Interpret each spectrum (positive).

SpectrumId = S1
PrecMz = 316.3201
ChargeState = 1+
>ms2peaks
57.070,50 "C4H9+"
60.045,15
70.065,32
71.086,38 "C5H11+"
72.044,34
85.101,25 "C6H13+"
88.076,102
106.086,239
298.310,9
316.320,1000 "C19H42NO2+ precursor"
END
The ion is C19H42NO2+. Observed at 6.1 min.

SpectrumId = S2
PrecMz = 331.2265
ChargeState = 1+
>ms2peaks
67.054,151 "C5H7+"
69.070,161 "C5H9+"
81.033,105 "C5H5O+"
81.070,279 "C6H9+"
93.070,173 "C7H9+"
95.049,438 "C6H7O+"
95.085,303 "C7H11+"
107.085,260 "C8H11+"
109.101,1000 "C8H13+"
121.101,323
123.044,434 "C7H7O2+"
123.117,97 "C9H15+"
133.101,93 "C10H13+ (C11H18O3 lost)"
135.117,417 "C10H15+ (C11H16O3 lost)"
141.054,442 "C7H9O3+ (C14H22 lost)"
147.117,97 "C11H15+ (C10H16O3 lost)"
149.132,138 "C11H17+ (C10H14O3 lost)"
189.164,252 "C14H21+ (C7H10O3 lost)"
191.179,412 "C14H23+ (C7H8O3 lost)"
203.106,100 "C13H15O2+ (C8H16O lost)"
213.127,112 "C15H17O+ (C6H14O2 lost)"
221.116,172 "C13H17O3+ (C8H14 lost)"
231.138,133 "C15H19O2+ (C6H12O lost)"
239.143,97
249.148,120 "C15H21O3+ (C6H10 lost)"
295.206,313 "C21H27O+ (2 H2O lost)"
313.217,614 "C21H29O2+ (H2O lost)"
331.226,444 "C21H31O3+ precursor"
END
Likely formula C21H30O3 ([M+H]+, ion C21H31O3+). Likely class: Prenol lipids. Observed at 5.9 min.

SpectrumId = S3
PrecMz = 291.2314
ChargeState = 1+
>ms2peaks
67.054,167 "C5H7+"
69.070,134 "C5H9+"
79.054,139 "C6H7+"
81.070,258 "C6H9+"
91.054,136 "C7H7+"
93.070,333 "C7H9+ (C12H22O2 lost)"
95.085,179 "C7H11+ (C12H20O2 lost)"
105.070,190 "C8H9+ (C11H22O2 lost)"
107.085,215 "C8H11+ (C11H20O2 lost)"
119.085,245 "C9H11+ (C10H20O2 lost)"
121.101,236
133.101,296 "C10H13+ (C9H18O2 lost)"
135.117,131 "C10H15+ (C9H16O2 lost)"
147.117,264 "C11H15+ (C8H16O2 lost)"
149.132,133 "C11H17+ (C8H14O2 lost)"
157.101,117 "C12H13+ (C7H18O2 lost)"
161.096,95 "C11H13O+ (C8H18O lost)"
161.132,174 "C12H17+ (C7H14O2 lost)"
163.148,124 "C12H19+ (C7H12O2 lost)"
171.116,163
175.112,155 "C12H15O+ (C7H16O lost)"
175.148,204 "C13H19+ (C6H12O2 lost)"
189.127,118 "C13H17O+ (C6H14O lost)"
217.195,733 "C16H25+ (C3H6O2 lost)"
231.210,144 "C17H27+ (C2H4O2 lost)"
241.195,277 "C18H25+ (CH6O2 lost)"
259.205,447 "C18H27O+ (CH4O lost)"
291.231,1000 "C19H31O2+ precursor"
END
The ion is C19H31O2+. Observed at 6.1 min.

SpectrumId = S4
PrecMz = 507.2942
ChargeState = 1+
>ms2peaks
57.070,226 "C4H9+"
69.070,1000 "C5H9+"
81.070,152 "C6H9+"
83.085,339 "C6H11+"
85.065,181 "C5H9O+"
93.070,245 "C7H9+"
95.049,147 "C6H7O+"
95.085,376 "C7H11+"
107.085,154 "C8H11+"
113.060,173 "C6H9O2+"
119.085,155 "C9H11+"
121.101,156
125.060,159 "C7H9O2+"
133.101,153 "C10H13+"
137.060,199 "C8H9O2+"
143.070,322 "C7H11O3+"
145.101,197 "C11H13+"
147.117,185 "C11H15+"
151.075,235 "C9H11O2+"
169.049,276 "C8H9O4+"
184.073,722 "C9H12O4+•"
195.065,242 "C10H11O4+"
233.081,172 "C13H13O4+"
251.091,579 "C13H15O5+"
471.275,269
489.081,199
489.281,529
507.289,295 "C28H43O8+ precursor"
END
Level 4: C28H43O8+. Observed at 5.9 min.

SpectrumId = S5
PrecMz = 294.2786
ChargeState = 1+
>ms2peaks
55.054,61 "C4H7+"
56.050,62 "C3H6N+"
57.070,63 "C4H9+"
67.054,85 "C5H7+"
68.049,65 "C4H6N+"
69.070,154 "C5H9+"
71.085,38 "C5H11+"
79.054,65 "C6H7+"
81.070,156 "C6H9+"
83.085,108 "C6H11+"
86.060,714 "C4H8NO+"
91.054,54 "C7H7+"
93.070,62 "C7H9+"
94.065,38 "C6H8N+"
95.085,200 "C7H11+ (C12H25NO lost)"
97.101,81 "C7H13+ (C12H23NO lost)"
100.076,43 "C5H10NO+ (C14H26 lost)"
105.070,68 "C8H9+ (C11H27NO lost)"
107.085,50 "C8H11+ (C11H25NO lost)"
109.101,118 "C8H13+ (C11H23NO lost)"
119.085,51 "C9H11+ (C10H25NO lost)"
121.101,47
133.101,65 "C10H13+ (C9H23NO lost)"
135.117,39 "C10H15+ (C9H21NO lost)"
147.117,58 "C11H15+ (C8H21NO lost)"
264.268,96 "C18H34N+ (CH2O lost)"
276.268,85 "C19H34N+ (H2O lost)"
294.278,1000 "C19H36NO+ precursor"
END
The ion is C19H36NO+. Observed at 6.0 min.

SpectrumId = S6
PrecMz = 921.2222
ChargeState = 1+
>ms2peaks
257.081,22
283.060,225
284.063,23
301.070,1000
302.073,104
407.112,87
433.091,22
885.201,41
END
Unknown. Observed at 5.9 min.

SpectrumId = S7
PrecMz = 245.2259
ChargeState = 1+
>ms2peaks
57.070,31 "C4H9+ (C14H20 lost)"
67.054,73 "C5H7+ (C13H22 lost)"
69.070,45 "C5H9+ (C13H20 lost)"
79.054,45 "C6H7+ (C12H22 lost)"
81.070,108 "C6H9+ (C12H20 lost)"
83.085,27 "C6H11+ (C12H18 lost)"
91.054,61 "C7H7+ (C11H22 lost)"
93.070,91 "C7H9+ (C11H20 lost)"
95.085,133 "C7H11+ (C11H18 lost)"
105.070,57 "C8H9+ (C10H20 lost)"
107.085,86 "C8H11+ (C10H18 lost)"
109.101,72 "C8H13+ (C10H16 lost)"
119.085,100 "C9H11+ (C9H18 lost)"
121.101,173
123.117,52 "C9H15+ (C9H14 lost)"
133.101,177 "C10H13+ (C8H16 lost)"
135.117,76 "C10H15+ (C8H14 lost)"
137.132,32 "C10H17+ (C8H12 lost)"
147.117,143 "C11H15+ (C7H14 lost)"
149.132,92 "C11H17+ (C7H12 lost)"
151.148,24 "C11H19+ (C7H10 lost)"
161.132,230 "C12H17+ (C6H12 lost)"
163.148,132 "C12H19+ (C6H10 lost)"
175.148,149 "C13H19+ (C5H10 lost)"
177.163,20 "C13H21+ (C5H8 lost)"
189.164,60 "C14H21+ (C4H8 lost)"
203.179,29 "C15H23+ (C3H6 lost)"
245.226,1000 "C18H29+ precursor"
END
The ion is C18H29+. Observed at 6.0 min.

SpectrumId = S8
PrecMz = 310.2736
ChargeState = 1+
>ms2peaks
55.055,82 "C4H7+"
60.045,194 "C2H6NO+"
67.054,189 "C5H7+"
69.070,113 "C5H9+"
79.054,117 "C6H7+"
80.049,119 "C5H6N+"
81.070,1000 "C6H9+"
83.085,112 "C6H11+"
86.060,569 "C4H8NO+"
91.054,81 "C7H7+"
93.070,155 "C7H9+"
95.085,488 "C7H11+"
97.101,94 "C7H13+"
105.070,127 "C8H9+"
107.085,134 "C8H11+"
109.101,234 "C8H13+"
119.085,103 "C9H11+ (C10H25NO2 lost)"
121.101,143
123.117,152 "C9H15+ (C10H21NO2 lost)"
131.085,121 "C10H11+ (C9H25NO2 lost)"
133.101,128 "C10H13+ (C9H23NO2 lost)"
135.117,152 "C10H15+ (C9H21NO2 lost)"
145.101,140 "C11H13+ (C8H23NO2 lost)"
159.117,98 "C12H15+ (C7H21NO2 lost)"
179.179,144 "C13H23+ (C6H13NO2 lost)"
257.226,85 "C19H29+ (2 H2O + NH3 lost)"
274.253,106 "C19H32N+ (2 H2O lost)"
292.263,625 "C19H34NO+ (H2O lost)"
END
The ion is C19H36NO2+. Observed at 5.8 min.

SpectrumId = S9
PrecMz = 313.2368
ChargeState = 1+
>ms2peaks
55.054,220 "C4H7+"
67.054,698 "C5H7+"
69.070,467 "C5H9+"
79.054,169 "C6H7+"
81.070,1000 "C6H9+"
83.085,724 "C6H11+"
93.070,333 "C7H9+"
95.085,693 "C7H11+"
97.101,235 "C7H13+"
107.085,295 "C8H11+"
109.101,206 "C8H13+"
111.080,310 "C7H11O+"
121.101,189
123.117,300 "C9H15+ (C9H18O4 lost)"
125.096,380 "C8H13O+ (C10H20O3 lost)"
133.101,138 "C10H13+ (C8H20O4 lost)"
135.117,257 "C10H15+ (C8H18O4 lost)"
147.117,131 "C11H15+ (C7H18O4 lost)"
149.132,274 "C11H17+ (C7H16O4 lost)"
159.101,259
161.132,156 "C12H17+ (C6H16O4 lost)"
171.102,206
175.096,334
177.127,139
189.112,172 "C9H17O4+ (C9H16 lost)"
195.138,192
277.216,641 "C18H29O2+ (2 H2O lost)"
295.227,266 "C18H31O3+ (H2O lost)"
END
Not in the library, but it fragments like FA 18:2;O offset by +15.9949 = +O. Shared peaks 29, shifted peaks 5. Formula C18H32O4, [M+H]+. Suggests an extra oxygen (hydroxylated or oxidized form). Treat the relationship as a lead only. Observed at 5.8 min.

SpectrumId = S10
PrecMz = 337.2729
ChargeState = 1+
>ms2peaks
55.054,138 "C4H7+"
57.034,124 "C3H5O+"
57.070,48 "C4H9+"
67.054,304 "C5H7+"
69.070,220 "C5H9+"
79.054,69 "C6H7+"
81.070,452 "C6H9+"
83.085,191 "C6H11+"
91.054,42 "C7H7+"
93.070,119 "C7H9+"
95.085,432 "C7H11+"
97.101,123 "C7H13+"
107.085,97 "C8H11+"
109.101,260 "C8H13+"
119.085,54 "C9H11+"
121.101,101
123.117,142 "C9H15+"
133.101,75 "C10H13+"
135.117,68 "C10H15+"
137.132,53 "C10H17+"
147.117,54 "C11H15+ (C10H22O3 lost)"
149.132,58 "C11H17+ (C10H20O3 lost)"
161.132,51 "C12H17+ (C9H20O3 lost)"
163.148,50 "C12H19+ (C9H18O3 lost)"
175.148,45 "C13H19+ (C8H18O3 lost)"
245.226,66 "C18H29+ (C3H8O3 lost)"
263.237,109 "C18H31O+ (C3H6O2 lost)"
337.273,1000 "C21H37O3+ precursor"
END
The ion is C21H37O3+. Observed at 6.0 min.

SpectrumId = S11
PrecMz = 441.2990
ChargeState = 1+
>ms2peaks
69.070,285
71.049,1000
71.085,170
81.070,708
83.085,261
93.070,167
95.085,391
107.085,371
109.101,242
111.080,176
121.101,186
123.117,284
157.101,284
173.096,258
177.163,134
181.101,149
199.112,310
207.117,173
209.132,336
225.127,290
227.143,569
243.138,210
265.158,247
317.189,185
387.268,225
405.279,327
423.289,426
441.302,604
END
No annotation. Observed at 5.8 min.

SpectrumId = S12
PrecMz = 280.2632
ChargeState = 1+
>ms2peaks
55.054,44 "C4H7+"
56.050,40 "C3H6N+"
57.070,37 "C4H9+"
58.029,20 "C2H4NO+"
67.054,103 "C5H7+"
69.070,78 "C5H9+"
79.054,51 "C6H7+"
81.070,127 "C6H9+ (C12H25NO lost)"
82.065,34 "C5H8N+ (C13H26O lost)"
83.085,61 "C6H11+ (C12H23NO lost)"
86.060,27 "C4H8NO+ (C14H26 lost)"
91.054,34 "C7H7+ (C11H27NO lost)"
93.070,56 "C7H9+ (C11H25NO lost)"
95.085,124 "C7H11+ (C11H23NO lost)"
97.101,38 "C7H13+ (C11H21NO lost)"
100.075,23 "C5H10NO+ (C13H24 lost)"
105.070,23 "C8H9+ (C10H25NO lost)"
107.085,48 "C8H11+ (C10H23NO lost)"
109.101,58 "C8H13+ (C10H21NO lost)"
119.085,33 "C9H11+ (C9H23NO lost)"
121.101,42
123.117,22 "C9H15+ (C9H19NO lost)"
133.101,26 "C10H13+ (C8H21NO lost)"
135.080,27 "C9H11O+ (C9H23N lost)"
135.117,25 "C10H15+ (C8H19NO lost)"
250.252,74 "C17H32N+ (CH2O lost)"
262.252,51 "C18H32N+ (H2O lost)"
280.263,1000 "C18H34NO+ precursor"
END
The ion is C18H34NO+. Observed at 5.9 min.

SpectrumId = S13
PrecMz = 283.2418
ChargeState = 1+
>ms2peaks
55.054,92 "C4H7+"
56.050,133
57.070,111 "C4H9+"
67.054,128 "C5H7+"
69.070,163 "C5H9+"
79.054,76 "C6H7+"
81.070,228 "C6H9+"
83.085,147 "C6H11+"
93.070,152 "C7H9+ (C14H22 lost)"
95.085,229 "C7H11+ (C14H20 lost)"
97.101,112 "C7H13+ (C14H18 lost)"
107.085,122 "C8H11+ (C13H20 lost)"
109.101,138 "C8H13+ (C13H18 lost)"
121.101,141
133.101,82 "C10H13+ (C11H18 lost)"
135.117,172 "C10H15+ (C11H16 lost)"
145.101,78 "C11H13+ (C10H18 lost)"
147.117,143 "C11H15+ (C10H16 lost)"
149.132,114 "C11H17+ (C10H14 lost)"
159.117,103 "C12H15+ (C9H16 lost)"
161.132,117 "C12H17+ (C9H14 lost)"
173.132,112 "C13H17+ (C8H14 lost)"
187.148,81 "C14H19+ (C7H12 lost)"
201.164,135 "C15H21+ (C6H10 lost)"
227.070,93
252.268,138
264.268,200
283.242,1000 "C21H31+ precursor"
END
The ion is C21H31+. Observed at 5.9 min.
Possible structures for C21H34O2 [M+H-2H2O]+ (probability): C=CC1CCC2C3C(O)CC4CC(O)CCC4(C)C3CCC12C: 7%; C=CC1CCC2C3CCC4CC(O)CCC4(C)C3CC(O)C12C: 7%; something else: 86%

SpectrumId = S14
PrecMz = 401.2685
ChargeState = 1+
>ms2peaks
55.054,194 "C4H7+"
81.070,213 "C6H9+"
83.049,704 "C5H7O+"
93.070,132 "C7H9+"
95.085,202 "C7H11+"
105.070,104 "C8H9+"
107.085,227 "C8H11+"
109.065,158 "C7H9O+"
109.101,108 "C8H13+"
111.080,117 "C7H11O+"
119.085,130 "C9H11+"
121.101,208
123.080,88 "C8H11O+"
123.117,87 "C9H15+"
133.101,261 "C10H13+"
135.117,209 "C10H15+"
137.096,72 "C9H13O+"
145.101,104 "C11H13+"
147.117,134 "C11H15+"
159.117,97 "C12H15+"
165.127,340 "C11H17O+"
173.132,87 "C13H17+"
201.163,122 "C15H21+"
231.138,88 "C15H19O2+ (C10H18O2 lost)"
285.184,86 "C19H25O2+ (C6H12O2 lost)"
365.247,109 "C25H33O2+ (2 H2O lost)"
383.258,202 "C25H35O3+ (H2O lost)"
401.268,1000 "C25H37O4+ precursor"
END
Likely formula C25H36O4 ([M+H]+, ion C25H37O4+). Likely class: Prenol lipids. Observed at 5.9 min.

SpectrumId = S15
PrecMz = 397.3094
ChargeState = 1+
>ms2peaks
69.070,215 "C5H9+"
81.070,108 "C6H9+"
93.070,46 "C7H9+"
95.085,67 "C7H11+"
97.065,48 "C6H9O+"
105.070,45 "C8H9+"
107.085,57 "C8H11+"
109.101,167 "C8H13+"
121.101,79
125.096,50 "C8H13O+"
131.085,46 "C10H11+"
133.101,94 "C10H13+"
135.117,60 "C10H15+"
143.085,62 "C11H11+"
145.101,134 "C11H13+"
147.117,292 "C11H15+"
149.132,77 "C11H17+"
157.101,167 "C12H13+"
159.117,105 "C12H15+"
161.132,101 "C12H17+"
171.117,76 "C13H15+"
173.132,46 "C13H17+"
215.179,61 "C16H23+ (C11H18O2 lost)"
253.195,1000 "C19H25+ (C8H16O2 lost)"
254.198,119
283.241,96 "C21H31+ (C6H10O2 lost)"
379.299,118 "C27H39O+ (H2O lost)"
397.309,430 "C27H41O2+ precursor"
END
The ion is C27H41O2+. Observed at 5.9 min.

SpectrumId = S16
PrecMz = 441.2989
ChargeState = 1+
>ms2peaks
55.054,139 "C4H7+"
57.070,196 "C4H9+"
67.054,230 "C5H7+"
69.070,874 "C5H9+"
71.049,218 "C4H7O+"
71.085,126 "C5H11+"
81.070,1000 "C6H9+"
83.085,374 "C6H11+"
93.070,132 "C7H9+"
95.085,385 "C7H11+"
107.085,238 "C8H11+"
109.101,385 "C8H13+"
121.101,138
123.117,976 "C9H15+"
137.132,140 "C10H17+"
161.096,112 "C11H13O+"
173.096,203 "C12H13O+"
187.111,123 "C13H15O+"
189.091,222 "C12H13O2+"
199.111,124 "C14H15O+"
213.127,107 "C15H17O+"
243.137,112 "C16H19O2+ (C12H22O2 lost)"
263.142,127
281.153,277 "C19H21O2+ (C9H20O2 lost)"
299.162,171
405.282,367
423.290,320
441.301,727 "C28H41O4+ precursor"
END
The ion is C28H41O4+. Observed at 6.1 min.

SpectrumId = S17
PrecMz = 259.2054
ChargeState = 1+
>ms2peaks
57.070,55 "C4H9+"
81.070,36 "C6H9+ (C12H18O lost)"
91.054,52 "C7H7+ (C11H20O lost)"
105.070,278 "C8H9+ (C10H18O lost)"
117.070,51 "C9H9+ (C9H18O lost)"
119.085,72 "C9H11+ (C9H16O lost)"
129.070,46 "C10H9+ (C8H18O lost)"
131.085,84 "C10H11+ (C8H16O lost)"
133.101,86 "C10H13+ (C8H14O lost)"
143.085,43 "C11H11+ (C7H16O lost)"
145.101,59 "C11H13+ (C7H14O lost)"
147.080,75 "C10H11O+ (C8H16 lost)"
147.116,62 "C11H15+ (C7H12O lost)"
157.101,118 "C12H13+ (C6H14O lost)"
159.117,60 "C12H15+ (C6H12O lost)"
161.096,35 "C11H13O+ (C7H14 lost)"
161.132,197 "C12H17+ (C6H10O lost)"
171.116,122 "C13H15+ (C5H12O lost)"
173.132,36 "C13H17+ (C5H10O lost)"
175.112,60 "C12H15O+ (C6H12 lost)"
175.148,151 "C13H19+ (C5H8O lost)"
185.132,73 "C14H17+ (C4H10O lost)"
189.127,39 "C13H17O+ (C5H10 lost)"
199.148,38 "C15H19+ (C3H8O lost)"
215.179,89 "C16H23+ (C2H4O lost)"
241.195,323 "C18H25+ (H2O lost)"
242.198,35
259.205,1000 "C18H27O+ precursor"
END
The ion is C18H27O+. Likely class: Fatty Acyls. Observed at 6.1 min.

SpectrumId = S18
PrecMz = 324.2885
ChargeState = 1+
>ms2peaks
57.070,31
60.044,106 "C2H6NO+"
62.060,292 "C2H8NO+"
67.054,64 "C5H7+"
69.070,54 "C5H9+"
71.085,30
74.060,105 "C3H8NO+"
79.054,31
81.070,95 "C6H9+"
83.085,51 "C6H11+"
93.070,75 "C7H9+"
94.065,35
95.085,107 "C7H11+"
97.101,40
105.070,26
107.085,53 "C8H11+"
109.101,49 "C8H13+"
110.060,28
121.101,48
135.117,37
138.091,37
276.268,43 "C19H34N+ (CH4O2 lost)"
278.284,48 "C19H36N+ (CH2O2 lost)"
288.268,110 "C20H34N+ (2 H2O lost)"
301.070,27
306.279,1000 "C20H36NO+ (H2O lost)"
307.284,114
324.289,756 "C20H38NO2+ precursor"
END
The ion is C20H38NO2+. Observed at 5.9 min.

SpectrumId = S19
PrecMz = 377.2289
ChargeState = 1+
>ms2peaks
69.070,9
81.070,13
93.070,9
95.085,11
105.033,41 "C7H5O+"
118.050,16
149.059,428 "C9H9O2+"
150.063,68
299.197,22 "C18H28NaO2+ (C2H6O3 lost)"
317.208,278 "C18H30NaO3+ (C2H4O2 lost)"
318.211,27
337.103,12
359.219,59 "C20H32NaO4+ (H2O lost)"
377.229,1000 "C20H34NaO5+ precursor"
END
Likely formula C20H34O5 ([M+Na]+, ion C20H34NaO5+). Observed at 6.1 min.

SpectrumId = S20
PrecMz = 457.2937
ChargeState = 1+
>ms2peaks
55.054,112 "C4H7+"
57.070,119 "C4H9+"
69.070,316 "C5H9+"
71.049,242 "C4H7O+"
71.085,134 "C5H11+"
81.070,381 "C6H9+"
83.085,246 "C6H11+"
93.070,206 "C7H9+"
95.085,329 "C7H11+"
97.065,124 "C6H9O+"
99.080,118 "C6H11O+"
107.085,351 "C8H11+"
109.101,317 "C8H13+"
119.085,351 "C9H11+"
121.101,281
123.117,177 "C9H15+"
135.080,124 "C9H11O+"
135.117,175 "C10H15+"
137.132,1000 "C10H17+"
159.117,108 "C12H15+"
163.148,177 "C12H19+"
181.158,273 "C12H21O+"
189.091,148 "C12H13O2+"
271.206,148 "C19H27O+ (C9H14O4 lost)"
351.194,201
421.274,328 "C28H37O3+ (2 H2O lost)"
439.285,258 "C28H39O4+ (H2O lost)"
457.294,524 "C28H41O5+ precursor"
END
The ion is C28H41O5+. Observed at 6.0 min.

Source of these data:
Source: Alternaria
Instrument: Q Exactive
This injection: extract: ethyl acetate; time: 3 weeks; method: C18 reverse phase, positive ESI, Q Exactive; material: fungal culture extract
Data set: Chemical and Genetic Fungal Diversity
Repository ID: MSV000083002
